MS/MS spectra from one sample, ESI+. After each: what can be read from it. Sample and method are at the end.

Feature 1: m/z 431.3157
1) 81.0701 ... 0.09 (C6H9+)
2) 95.0856 ... 0.14 (C7H11+)
3) 97.0648 ... 0.50 (C6H9O+)
4) 105.0335 ... 0.27 (C7H5O+)
5) 109.1012 ... 0.10 (C8H13+)
6) 119.0856 ... 0.13 (C9H11+)
7) 159.1169 ... 0.09 (C12H15+)
8) 177.1274 ... 0.27 (C12H17O+)
9) 209.0961 ... 1.00 (C15H13O+)
10) 210.0994 ... 0.14
11) 237.0910 ... 0.09
12) 255.1014 ... 0.45
13) 269.1891 ... 0.12 (C19H25O+ (C8H18O3 lost))
14) 367.2997 ... 0.13 (C26H39O+ (CH2O2 + H2O lost))
15) 377.2841 ... 0.14 (C27H37O+ (3 H2O lost))
16) 395.2944 ... 0.55 (C27H39O2+ (2 H2O lost))
17) 413.3050 ... 0.18 (C27H41O3+ (H2O lost))
18) 431.3159 ... 0.32 (precursor)
Annotation?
Ion formula C27H43O4+; adduct and structure open. Likely class: Steroids and steroid derivatives. (p = 1.00). RT = 279 s

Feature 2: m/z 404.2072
1) 69.0339 ... 0.11 (C4H5O+)
2) 83.0493 ... 0.03
3) 85.0286 ... 0.03
4) 88.0393 ... 0.03
5) 93.0699 ... 0.07 (C7H9+)
6) 105.0699 ... 1.00 (C8H9+)
7) 106.0732 ... 0.04
8) 111.0438 ... 0.05 (C6H7O2+)
9) 119.0492 ... 0.02
10) 121.0648 ... 0.46 (C8H9O+)
11) 129.0547 ... 0.06 (C6H9O3+)
12) 130.0499 ... 0.05
13) 147.0652 ... 0.06 (C6H11O4+)
14) 267.1230 ... 0.02
Best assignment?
Ion C22H30NO6+, likely [M+NH4]+ of C22H26O6; structure open. (p = 0.97). RT = 266 s.
Candidates for C22H26O6 [M+NH4]+, with the chance of each: Cc1ccc(C2OC3COC(c4ccc(C)cc4)OC3C(C(O)CO)O2)cc1 (0.47); Cc1ccc(C2OCC(C(O)C(O)C3COC(c4ccc(C)cc4)O3)O2)cc1 (0.09); Cc1ccccc1C1OC2COC(c3ccccc3C)OC2C(C(O)CO)O1 (0.04); Cc1ccc(C2OCC(C3OC(c4ccc(C)cc4)OC3C(O)CO)O2)cc1 (0.03); other (0.37)

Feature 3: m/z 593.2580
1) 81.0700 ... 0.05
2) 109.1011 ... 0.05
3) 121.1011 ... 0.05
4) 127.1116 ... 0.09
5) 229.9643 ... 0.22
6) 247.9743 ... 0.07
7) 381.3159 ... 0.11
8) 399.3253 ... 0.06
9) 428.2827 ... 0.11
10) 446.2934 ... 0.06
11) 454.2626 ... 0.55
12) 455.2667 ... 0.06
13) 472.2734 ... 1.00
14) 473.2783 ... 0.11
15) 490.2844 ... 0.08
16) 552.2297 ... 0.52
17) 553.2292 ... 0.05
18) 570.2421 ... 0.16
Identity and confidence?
Unknown. RT = 256 s

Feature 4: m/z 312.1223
1) 105.0335 ... 0.26 (C7H5O+)
2) 131.0491 ... 0.03
3) 194.0727 ... 0.06
4) 209.0962 ... 1.00 (C15H13O+ (C3H5NO3 lost))
5) 210.0999 ... 0.06
6) 237.0910 ... 0.08 (C16H13O2+ (C2H5NO2 lost))
7) 254.0811 ... 0.05 (C15H12NO3+ (C3H6O lost))
8) 270.1122 ... 0.21 (C16H16NO3+ (C2H2O lost))
Best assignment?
Ion C18H18NO4+, likely [M+H]+ of C18H17NO4; structure open. Likely class: Benzene and substituted derivatives. (p = 0.95). RT = 244 s.
Candidates for C18H17NO4 [M+H]+, with the chance of each: 2-[[(2R)-2-(3-benzoylphenyl)propanoyl]amino]acetic acid, CC(C(=O)NCC(=O)O)c1cccc(C(=O)c2ccccc2)c1 (0.26); other (0.74)

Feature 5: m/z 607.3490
1) 81.0703 ... 0.06 (C6H9+)
2) 95.0856 ... 0.09 (C7H11+)
3) 97.0649 ... 0.37 (C6H9O+)
4) 109.0648 ... 0.05 (C7H9O+)
5) 109.1012 ... 0.08 (C8H13+)
6) 121.1012 ... 0.07 (C9H13+)
7) 133.1013 ... 0.05 (C10H13+)
8) 159.1169 ... 0.05 (C12H15+)
9) 173.1323 ... 0.06 (C13H17+)
10) 177.1275 ... 0.19 (C12H17O+)
11) 269.1895 ... 0.13 (C19H25O+)
12) 297.2213 ... 0.07 (C21H29O+)
13) 367.3008 ... 0.12 (C26H39O+)
14) 377.2844 ... 0.09 (C27H37O+)
15) 395.2945 ... 0.57 (C27H39O2+)
16) 413.3052 ... 0.26 (C27H41O3+ (C6H10O7 lost))
17) 431.3157 ... 1.00 (C27H43O4+ (C6H8O6 lost))
18) 432.3202 ... 0.10
What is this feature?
Ion C33H51O10+, likely [M+H]+ of C33H50O10; structure open. Likely class: Steroids and steroid derivatives. (p = 0.99). RT = 278 s

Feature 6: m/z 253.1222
1) 165.0699 ... 0.15 (C13H9+ (C4H8O2 lost))
2) 166.0777 ... 0.03
3) 178.0777 ... 0.24 (C14H10+•)
4) 193.1011 ... 1.00 (C15H13+ (C2H4O2 lost))
5) 194.1044 ... 0.06
6) 253.1222 ... 0.28 (precursor)
What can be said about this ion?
Ion formula C17H17O2+; adduct and structure open. (p = 0.97). RT = 268 s

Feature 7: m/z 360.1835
1) 76.0218 ... 0.08 (C2H6NS+)
2) 81.0700 ... 0.09 (C6H9+)
3) 84.0446 ... 0.18 (C4H6NO+)
4) 88.0395 ... 0.12 (C3H6NO2+)
5) 95.0855 ... 0.16 (C7H11+)
6) 118.0321 ... 0.10 (C4H8NOS+)
7) 119.0857 ... 0.08 (C9H11+)
8) 122.0271 ... 0.37 (C3H8NO2S+)
9) 130.0500 ... 1.00 (C5H8NO3+)
10) 161.1326 ... 0.24 (C12H17+ (C5H13NO5S lost))
11) 164.0378 ... 0.17 (C5H10NO3S+ (C12H20O2 lost))
12) 179.1431 ... 0.20 (C12H19O+ (C5H11NO4S lost))
13) 195.1203 ... 0.20 (C12H19S+ (C5H11NO5 lost))
14) 254.1573 ... 0.14 (C14H24NOS+ (C3H6O4 lost))
15) 272.1678 ... 0.52 (C14H26NO2S+ (C3H4O3 lost))
16) 301.1460 ... 0.12 (C15H25O4S+ (C2H5NO lost))
17) 314.1779 ... 0.45 (C16H28NO3S+ (CH2O2 lost))
18) 318.1732 ... 0.17 (C15H28NO4S+ (C2H2O lost))
What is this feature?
Ion C17H30NO5S+, likely [M+H]+ of C17H29NO5S; structure open. Likely class: Carboxylic acids and derivatives. (p = 0.98). RT = 248 s

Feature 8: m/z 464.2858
1) 69.0702 ... 0.50 (C5H9+)
2) 81.0700 ... 0.48 (C6H9+)
3) 83.0857 ... 0.44 (C6H11+)
4) 95.0855 ... 0.52 (C7H11+)
5) 97.1012 ... 0.53 (C7H13+)
6) 109.1012 ... 0.34 (C8H13+)
7) 111.1167 ... 0.30 (C8H15+)
8) 126.0219 ... 0.47
9) 133.1013 ... 0.37 (C10H13+)
10) 135.1168 ... 0.36 (C10H15+)
11) 141.0182 ... 0.32 (C6H5O4+)
12) 147.1170 ... 0.38 (C11H15+)
13) 161.1326 ... 0.33 (C12H17+)
14) 217.1953 ... 0.82 (C16H25+)
15) 222.0917 ... 0.67 (C15H12NO+)
16) 235.2057 ... 0.96 (C16H27O+)
17) 240.1020 ... 1.00 (C15H14NO2+)
18) 464.2821 ... 0.32 (precursor)
What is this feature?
Ion formula C22H42NO9+; adduct and structure open. (p = 0.93). RT = 256 s

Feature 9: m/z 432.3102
1) 76.0396 ... 0.53 (C2H6NO2+)
2) 81.0701 ... 0.31 (C6H9+)
3) 95.0856 ... 0.26 (C7H11+)
4) 107.0855 ... 0.28 (C8H11+)
5) 119.0857 ... 0.25 (C9H11+)
6) 129.0546 ... 0.42 (C6H9O3+)
7) 133.1012 ... 0.26 (C10H13+)
8) 135.1168 ... 0.25 (C10H15+)
9) 145.1012 ... 0.31 (C11H13+)
10) 147.1169 ... 0.33 (C11H15+)
11) 161.1326 ... 0.61 (C12H17+)
12) 209.0961 ... 0.37 (C15H13O+)
13) 210.0994 ... 0.42
14) 255.2106 ... 0.64 (C19H27+ (C7H15NO4 lost))
15) 256.2137 ... 0.26
16) 321.2576 ... 0.37 (C24H33+ (C2H9NO4 lost))
17) 339.2687 ... 0.45 (C24H35O+ (C2H7NO3 lost))
18) 414.3005 ... 1.00 (C26H40NO3+ (H2O lost))
Best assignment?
Ion formula C26H42NO4+; adduct and structure open. Likely class: Steroids and steroid derivatives. (p = 1.00). RT = 240 s

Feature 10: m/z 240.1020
1) 105.0334 ... 0.02
2) 165.0700 ... 0.12 (C13H9+ (C2H5NO2 lost))
3) 166.0779 ... 0.10 (C13H10+•)
4) 167.0845 ... 0.03
5) 178.0779 ... 0.17 (C14H10+•)
6) 179.0718 ... 0.02
7) 179.0821 ... 0.03
8) 180.0809 ... 0.04
9) 181.0885 ... 0.04
10) 193.1014 ... 0.69
11) 194.0983 ... 0.16
12) 195.1039 ... 0.05
13) 196.1119 ... 0.05 (C14H14N+ (CO2 lost))
14) 204.0812 ... 0.05 (C15H10N+ (2 H2O lost))
15) 207.0679 ... 0.07
16) 222.0917 ... 1.00 (C15H12NO+ (H2O lost))
17) 223.0950 ... 0.07
18) 240.1024 ... 0.34 (precursor)
Best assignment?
Ion formula C15H14NO2+; adduct and structure open. (p = 0.99). RT = 236 s

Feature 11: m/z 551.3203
1) 81.0702 ... 0.13 (C6H9+)
2) 95.0856 ... 0.12 (C7H11+)
3) 107.0855 ... 0.12 (C8H11+)
4) 109.1014 ... 0.09 (C8H13+)
5) 121.1015 ... 0.12 (C9H13+)
6) 135.1168 ... 0.22 (C10H15+)
7) 141.0180 ... 0.14 (C6H5O4+)
8) 147.1171 ... 0.19 (C11H15+)
9) 149.1328 ... 0.13 (C11H17+)
10) 159.0291 ... 0.33 (C6H7O5+)
11) 161.1327 ... 0.30 (C12H17+)
12) 175.1478 ... 0.12 (C13H19+)
13) 215.1792 ... 0.11 (C16H23+)
14) 221.1548 ... 0.07 (C14H21O2+)
15) 321.2571 ... 0.10 (C24H33+)
16) 339.2690 ... 0.23 (C24H35O+)
17) 357.2792 ... 1.00 (C24H37O2+ (C6H10O7 lost))
18) 358.2822 ... 0.09
Annotation?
Ion formula C30H47O9+; adduct and structure open. Likely class: Steroids and steroid derivatives. (p = 1.00). RT = 261 s

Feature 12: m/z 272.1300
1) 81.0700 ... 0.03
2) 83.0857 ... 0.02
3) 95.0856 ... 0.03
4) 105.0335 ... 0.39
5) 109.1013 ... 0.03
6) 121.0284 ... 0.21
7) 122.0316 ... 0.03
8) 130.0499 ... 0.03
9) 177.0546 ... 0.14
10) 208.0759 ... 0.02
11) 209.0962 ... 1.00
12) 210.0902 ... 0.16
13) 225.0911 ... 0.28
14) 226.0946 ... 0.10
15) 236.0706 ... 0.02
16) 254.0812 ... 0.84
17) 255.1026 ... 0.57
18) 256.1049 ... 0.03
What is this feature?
Unassigned. RT = 266 s

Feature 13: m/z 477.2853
1) 81.0701 ... 0.05 (C6H9+)
2) 95.0855 ... 0.09 (C7H11+)
3) 121.1011 ... 0.06 (C9H13+)
4) 133.1011 ... 0.09 (C10H13+)
5) 135.1168 ... 0.12 (C10H15+)
6) 147.1168 ... 0.11 (C11H15+)
7) 149.1327 ... 0.07 (C11H17+)
8) 159.0286 ... 0.05 (C6H7O5+)
9) 159.1168 ... 0.05 (C12H15+)
10) 161.1326 ... 0.10 (C12H17+)
11) 173.1325 ... 0.10 (C13H17+)
12) 175.1481 ... 0.09 (C13H19+)
13) 187.1482 ... 0.11 (C14H19+)
14) 189.1637 ... 0.09 (C14H21+)
15) 201.1637 ... 0.10 (C15H21+)
16) 283.2416 ... 1.00 (C21H31+ (C6H10O7 lost))
17) 284.2452 ... 0.07
18) 301.2519 ... 0.39 (C21H33O+ (C6H8O6 lost))
Identity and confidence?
Best ion formula, uncertain: C27H41O7+. Likely class: Steroids and steroid derivatives. (p = 0.72). RT = 275 s

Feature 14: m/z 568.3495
1) 100.0758 ... 0.07
2) 107.0856 ... 0.03 (C8H11+)
3) 135.1169 ... 0.06 (C10H15+)
4) 147.1167 ... 0.04 (C11H15+)
5) 149.1328 ... 0.05 (C11H17+)
6) 161.1326 ... 0.05 (C12H17+)
7) 175.1482 ... 0.03 (C13H19+)
8) 201.1639 ... 0.04 (C15H21+)
9) 203.1431 ... 0.03
10) 211.1484 ... 0.05 (C16H19+)
11) 215.1796 ... 0.08 (C16H23+)
12) 229.1591 ... 0.05 (C16H21O+)
13) 321.2573 ... 0.14
14) 339.2684 ... 0.29 (C24H35O+)
15) 356.2952 ... 1.00 (C24H38NO+)
16) 357.2997 ... 0.09
17) 374.3058 ... 0.12
18) 392.3165 ... 0.05
Which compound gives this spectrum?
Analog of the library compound (CC(CCC(=O)O)C1CCC2C3CCC4CC(OC5OC(C(=O)O)C(O)C(O)C5O)CCC4(C)C3CC(O)C12C); mass difference -0.9840, +HN -O. 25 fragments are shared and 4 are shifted. That gives C30H49NO9 ([M+H]+). Treat the relationship as a lead only. RT = 235 s

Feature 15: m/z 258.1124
1) 67.0546 ... 0.03
2) 69.0702 ... 0.04
3) 81.0701 ... 0.10
4) 85.0285 ... 0.05
5) 95.0856 ... 0.09
6) 105.0335 ... 0.03
7) 119.0855 ... 0.04
8) 137.1325 ... 0.07
9) 161.1327 ... 0.05
10) 194.0964 ... 0.12 (C14H12N+ (CH2O2 + H2O lost))
11) 196.1121 ... 0.05 (C14H14N+ (CH2O3 lost))
12) 210.0913 ... 0.30 (C14H12NO+ (CH4O2 lost))
13) 211.1026 ... 0.04
14) 217.1170 ... 0.03
15) 222.0916 ... 1.00 (C15H12NO+ (2 H2O lost))
16) 223.0948 ... 0.05
17) 240.1020 ... 0.88 (C15H14NO2+ (H2O lost))
18) 241.1052 ... 0.05
What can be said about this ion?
C15H15NO3, [M+H]+: 3-Hydroxymethylmefenamic acid or an isomer (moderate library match). Cc1c(CO)cccc1Nc1ccccc1C(=O)O. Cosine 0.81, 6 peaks. RT = 235 s

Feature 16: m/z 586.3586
1) 81.0701 ... 0.04
2) 85.0285 ... 0.06 (C4H5O2+)
3) 95.0128 ... 0.06 (C5H3O2+)
4) 95.0855 ... 0.04 (C7H11+)
5) 121.1012 ... 0.06 (C9H13+)
6) 135.1168 ... 0.11 (C10H15+)
7) 141.0182 ... 0.89 (C6H5O4+)
8) 147.1169 ... 0.08 (C11H15+)
9) 149.1325 ... 0.06 (C11H17+)
10) 159.0289 ... 0.19 (C6H7O5+)
11) 161.1326 ... 0.14 (C12H17+)
12) 175.1482 ... 0.08 (C13H19+)
13) 215.1798 ... 0.04
14) 321.2573 ... 0.05 (C24H33+)
15) 339.2683 ... 0.17
16) 357.2791 ... 1.00 (C24H37O2+)
17) 358.2824 ... 0.08
18) 375.2893 ... 0.05 (C24H39O3+)
Best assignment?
Ion C30H52NO10+, likely [M+NH4]+ of C30H48O10; structure open. Likely class: Steroids and steroid derivatives. (p = 0.99). RT = 260 s.
Candidates for C30H48O10 [M+NH4]+, with the chance of each: hyodeoxycholate 6-O-(beta-glucuronate), CC(CCC(=O)O)C1CCC2C3CC(OC4OC(C(=O)O)C(O)C(O)C4O)C4CC(O)CCC4(C)C3CCC12C (0.10); CC(CCC(=O)O)C1CCC2C3C(O)CC4CC(OC5OC(C(=O)O)C(O)C(O)C5O)CCC4(C)C3CCC12C (0.10); chenodeoxycholoyl-24-O-(beta-glucuronate), CC(CCC(=O)OC1OC(C(=O)O)C(O)C(O)C1O)C1CCC2C3C(O)CC4CC(O)CCC4(C)C3CCC12C (0.05); deoxycholic acid 3-glucuronide, CC(CCC(=O)O)C1CCC2C3CCC4CC(OC5OC(C(=O)O)C(O)C(O)C5O)CCC4(C)C3CC(O)C12C (0.04); other (0.71)

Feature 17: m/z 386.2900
1) 60.0812 ... 0.06 (C3H10N+)
2) 67.0546 ... 0.03
3) 69.0338 ... 0.02
4) 81.0700 ... 0.06 (C6H9+)
5) 83.0857 ... 0.04 (C6H11+)
6) 85.0285 ... 0.29 (C4H5O2+)
7) 95.0855 ... 0.12 (C7H11+)
8) 105.0699 ... 1.00 (C8H9+)
9) 109.1012 ... 0.12 (C8H13+)
10) 119.0493 ... 0.03
11) 121.0648 ... 0.08 (C8H9O+)
12) 123.1167 ... 0.03
13) 144.1017 ... 0.02
14) 165.1640 ... 0.06 (C12H21+)
15) 183.1742 ... 0.05 (C12H23O+)
16) 254.0810 ... 0.16
17) 255.0841 ... 0.12
18) 386.2899 ... 0.38 (precursor)
Which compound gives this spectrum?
Ion formula C21H40NO5+; adduct and structure open. (p = 0.99). RT = 265 s

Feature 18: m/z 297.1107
1) 105.0335 ... 0.35 (C7H5O+ (C11H12O3 lost))
2) 106.0368 ... 0.03
3) 177.0547 ... 0.04
4) 194.0726 ... 0.04
5) 209.0961 ... 1.00 (C15H13O+ (C3H4O3 lost))
6) 210.0995 ... 0.15
7) 255.1015 ... 0.12 (C16H15O3+ (C2H2O lost))
8) 256.1049 ... 0.05
Annotation?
Ion C18H17O4+, likely [M+H]+ of C18H16O4; structure open. (p = 0.99). RT = 257 s.
Candidates for C18H16O4 [M+H]+, with the chance of each: CC(=O)OC(=O)C(C)c1cccc(C(=O)c2ccccc2)c1 (in silico) (0.17); 4-(3-benzoylphenyl)-3-oxopentanoic acid, CC(C(=O)CC(=O)O)c1cccc(C(=O)c2ccccc2)c1 (0.03); other (0.80)

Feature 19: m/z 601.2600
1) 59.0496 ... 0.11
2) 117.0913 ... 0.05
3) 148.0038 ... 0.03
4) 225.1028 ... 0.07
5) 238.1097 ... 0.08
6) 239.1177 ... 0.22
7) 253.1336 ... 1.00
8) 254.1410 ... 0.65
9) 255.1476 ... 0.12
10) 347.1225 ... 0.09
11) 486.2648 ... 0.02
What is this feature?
Unknown. RT = 267 s

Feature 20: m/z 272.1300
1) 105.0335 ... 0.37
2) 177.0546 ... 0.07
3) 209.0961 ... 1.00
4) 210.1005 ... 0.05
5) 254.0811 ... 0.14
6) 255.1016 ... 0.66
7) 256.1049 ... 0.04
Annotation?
Not annotated. RT = 251 s

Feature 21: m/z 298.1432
1) 85.0285 ... 0.12 (C4H5O2+)
2) 91.0543 ... 0.39 (C7H7+)
3) 105.0335 ... 1.00 (C7H5O+ (C11H15NO2 lost))
4) 106.0370 ... 0.09
5) 120.0809 ... 0.28 (C8H10N+ (C10H10O3 lost))
6) 142.0176 ... 0.07
7) 160.0284 ... 0.17
8) 180.1018 ... 0.09 (C10H14NO2+ (C8H6O lost))
9) 185.0599 ... 0.15 (C12H9O2+ (C6H11NO lost))
10) 209.0962 ... 0.95 (C15H13O+ (C3H7NO2 lost))
11) 210.0996 ... 0.39
12) 221.0965 ... 0.28 (C16H13O+ (C2H7NO2 lost))
13) 238.0059 ... 0.05
14) 245.0963 ... 0.15 (C18H13O+ (2 H2O + NH3 lost))
15) 256.1048 ... 0.06
16) 263.1065 ... 0.84 (C18H15O2+ (H2O + NH3 lost))
17) 264.1097 ... 0.05
18) 281.1169 ... 0.75 (C18H17O3+ (NH3 lost))
Best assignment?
Best ion formula, uncertain: C18H20NO3+. (p = 0.85). RT = 260 s

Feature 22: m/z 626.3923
1) 81.0701 ... 0.10 (C6H9+)
2) 95.0856 ... 0.08 (C7H11+)
3) 97.0649 ... 0.31 (C6H9O+)
4) 109.1012 ... 0.15 (C8H13+)
5) 141.0183 ... 0.31 (C6H5O4+)
6) 147.1170 ... 0.07 (C11H15+)
7) 159.1171 ... 0.07 (C12H15+)
8) 177.1275 ... 0.24 (C12H17O+)
9) 269.1899 ... 0.08 (C19H25O+)
10) 321.2569 ... 0.07 (C24H33+)
11) 339.2680 ... 0.11 (C24H35O+)
12) 379.3000 ... 0.22
13) 397.3105 ... 0.64 (C27H41O2+)
14) 414.3006 ... 0.25 (C26H40NO3+)
15) 415.3210 ... 1.00 (C27H43O3+)
16) 416.3248 ... 0.11
17) 433.3315 ... 0.65 (C27H45O4+ (C6H11NO6 lost))
18) 434.3344 ... 0.07
Best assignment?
Ion formula C33H56NO10+; adduct and structure open. Likely class: Steroids and steroid derivatives. (p = 0.93). RT = 245 s

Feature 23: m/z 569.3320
1) 81.0701 ... 0.06
2) 85.0284 ... 0.05
3) 95.0856 ... 0.07
4) 109.1013 ... 0.05 (C8H13+)
5) 121.1012 ... 0.07 (C9H13+)
6) 135.1168 ... 0.12 (C10H15+)
7) 141.0182 ... 0.39 (C6H5O4+)
8) 147.1170 ... 0.09 (C11H15+)
9) 149.1327 ... 0.07 (C11H17+)
10) 159.0289 ... 0.12 (C6H7O5+)
11) 161.1326 ... 0.13 (C12H17+)
12) 175.1481 ... 0.08 (C13H19+)
13) 215.1797 ... 0.07 (C16H23+)
14) 221.1539 ... 0.05 (C14H21O2+)
15) 321.2574 ... 0.06
16) 339.2682 ... 0.17 (C24H35O+)
17) 357.2790 ... 1.00 (C24H37O2+)
18) 358.2824 ... 0.09
What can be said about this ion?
Level 3: C30H48O10 | [M+H]+ | 23-carboxy-7-hydroxy-24-norcholan-3-yl b-D-glucopyranosiduronic acid or isomer | CC(CCC(=O)O)C1CCC2C3C(O)CC4CC(OC5OC(C(=O)O)C(O)C(O)C5O)CCC4(C)C3CCC12C Could also be CC(CCC(=O)O)C1CCC2C3CCC4CC(OC5OC(C(=O)O)C(O)C(O)C5O)CCC4(C)C3CC(O)C12C. RT = 260 s

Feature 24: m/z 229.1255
1) 81.0701 ... 0.11 (C6H9+ (C6H12O2S lost))
2) 85.0108 ... 0.18 (C4H5S+ (C8H16O2 lost))
3) 93.0699 ... 0.08 (C7H9+ (C5H12O2S lost))
4) 99.0262 ... 0.07 (C5H7S+ (C7H14O2 lost))
5) 105.0700 ... 0.06 (C8H9+ (C4H12O2S lost))
6) 109.1012 ... 0.07 (C8H13+ (C4H8O2S lost))
7) 119.0857 ... 0.06 (C9H11+ (C3H10O2S lost))
8) 123.1170 ... 0.08 (C9H15+ (C3H6O2S lost))
9) 127.0212 ... 0.19 (C6H7OS+ (C6H14O lost))
10) 135.1170 ... 0.07 (C10H15+ (C2H6O2S lost))
11) 145.0319 ... 0.14 (C6H9O2S+ (C6H12 lost))
12) 147.1168 ... 0.23 (C11H15+ (CH6O2S lost))
13) 165.1275 ... 0.10 (C11H17O+ (CH4OS lost))
14) 169.1047 ... 1.00 (C10H17S+ (C2H4O2 lost))
15) 175.1122 ... 0.06 (C12H15O+ (H6OS lost))
16) 183.1205 ... 0.16 (C11H19S+ (CH2O2 lost))
17) 211.1149 ... 0.08 (C12H19OS+ (H2O lost))
18) 229.1250 ... 0.46 (precursor)
Best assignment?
Best ion formula, uncertain: C12H21O2S+. (p = 0.78). RT = 234 s

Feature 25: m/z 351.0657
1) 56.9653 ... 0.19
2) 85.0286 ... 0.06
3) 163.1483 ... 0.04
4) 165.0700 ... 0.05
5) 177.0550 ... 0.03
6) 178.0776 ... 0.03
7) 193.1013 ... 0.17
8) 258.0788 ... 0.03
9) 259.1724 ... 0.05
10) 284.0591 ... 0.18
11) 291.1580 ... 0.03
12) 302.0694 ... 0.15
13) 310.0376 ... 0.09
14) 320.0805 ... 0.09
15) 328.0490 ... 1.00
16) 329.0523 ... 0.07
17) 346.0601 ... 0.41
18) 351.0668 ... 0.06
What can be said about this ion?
Not annotated. RT = 245 s

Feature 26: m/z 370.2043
1) 67.0546 ... 0.24 (C5H7+)
2) 72.0811 ... 0.18 (C4H10N+)
3) 79.0545 ... 0.23 (C6H7+)
4) 81.0701 ... 0.35 (C6H9+)
5) 91.0543 ... 0.37 (C7H7+)
6) 93.0699 ... 0.22 (C7H9+)
7) 95.0856 ... 0.26 (C7H11+)
8) 105.0700 ... 0.53 (C8H9+)
9) 119.0857 ... 0.62 (C9H11+)
10) 121.1012 ... 0.18 (C9H13+)
11) 122.0271 ... 1.00 (C3H8NO2S+)
12) 123.1168 ... 0.25 (C9H15+)
13) 133.1012 ... 0.49 (C10H13+)
14) 147.1169 ... 0.27 (C11H15+)
15) 189.1638 ... 0.75 (C14H21+ (C5H11NO4S lost))
16) 209.0961 ... 0.35
17) 308.1640 ... 0.18
18) 370.2057 ... 0.20 (precursor)
What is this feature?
Ion C19H32NO4S+, likely [M+H]+ of C19H31NO4S; structure open. (p = 0.91). RT = 256 s.
Candidates for C19H31NO4S [M+H]+, with the chance of each: CCCCCCCC=CC=CC=CC(CC(=O)O)SCC(N)C(=O)O (in silico) (0.14); other (0.86)

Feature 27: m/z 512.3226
1) 81.0700 ... 0.05 (C6H9+)
2) 95.0855 ... 0.06 (C7H11+)
3) 135.1168 ... 0.09 (C10H15+)
4) 141.0182 ... 0.23 (C6H5O4+)
5) 147.1168 ... 0.07 (C11H15+)
6) 149.1326 ... 0.05 (C11H17+)
7) 161.1327 ... 0.06 (C12H17+)
8) 173.1325 ... 0.06 (C13H17+)
9) 175.1483 ... 0.05 (C13H19+)
10) 187.1484 ... 0.05 (C14H19+)
11) 201.1637 ... 0.08 (C15H21+)
12) 227.1795 ... 0.07 (C17H23+)
13) 257.2263 ... 0.12 (C19H29+)
14) 283.2416 ... 0.97 (C21H31+)
15) 284.2454 ... 0.06
16) 301.2520 ... 1.00 (C21H33O+)
17) 302.2554 ... 0.07
18) 319.2628 ... 0.24 (C21H35O2+ (C6H11NO6 lost))
Which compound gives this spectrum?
Ion C27H46NO8+, likely [M+NH4]+ of C27H42O8; structure open. Likely class: Steroids and steroid derivatives. (p = 0.97). RT = 258 s.
Candidates for C27H42O8 [M+NH4]+, with the chance of each: CC(=O)C1CCC2C3CCC4CC(OC5OC(C(=O)O)C(O)C(O)C5O)CCC4(C)C3CCC12C (in silico) (0.19); other (0.81)

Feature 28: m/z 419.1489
1) 95.0492 ... 0.03
2) 105.0335 ... 0.15 (C7H5O+)
3) 119.0492 ... 0.16 (C8H7O+)
4) 123.0441 ... 0.40 (C7H7O2+)
5) 147.0441 ... 0.21 (C9H7O2+)
6) 165.0547 ... 0.58 (C9H9O3+)
7) 194.0726 ... 0.03
8) 209.0962 ... 1.00 (C15H13O+)
9) 210.0996 ... 0.05
10) 255.1016 ... 0.05 (C16H15O3+ (C9H8O3 lost))
What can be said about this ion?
Best ion formula, uncertain: C25H23O6+. (p = 0.55). RT = 270 s

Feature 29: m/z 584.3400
1) 81.0700 ... 0.08 (C6H9+)
2) 95.0857 ... 0.08 (C7H11+)
3) 105.0702 ... 0.10 (C8H9+)
4) 121.1015 ... 0.07 (C9H13+)
5) 126.0221 ... 0.11
6) 131.0856 ... 0.06 (C10H11+)
7) 133.1012 ... 0.10 (C10H13+)
8) 135.1168 ... 0.08 (C10H15+)
9) 145.1013 ... 0.12 (C11H13+)
10) 147.1170 ... 0.07 (C11H15+)
11) 159.1170 ... 0.36 (C12H15+)
12) 161.1326 ... 0.10 (C12H17+)
13) 173.1326 ... 0.11 (C13H17+)
14) 199.1479 ... 0.08 (C15H19+)
15) 337.2527 ... 0.18
16) 355.2636 ... 1.00 (C24H35O2+)
17) 356.2675 ... 0.09
18) 373.2742 ... 0.53 (C24H37O3+)
What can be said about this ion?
Ion C30H50NO10+, likely [M+NH4]+ of C30H46O10; structure open. Likely class: Steroids and steroid derivatives. (p = 0.94). RT = 247 s

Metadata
Organism: Homo sapiens
MS platform: Q Exactive
Extract: methanol
Clinical group: healthy
Method: C18 positive ESI, Q Exactive
Material: urine
Title: Amerindians UrbanizationGradient
Keywords: feces, urine, skin, urban
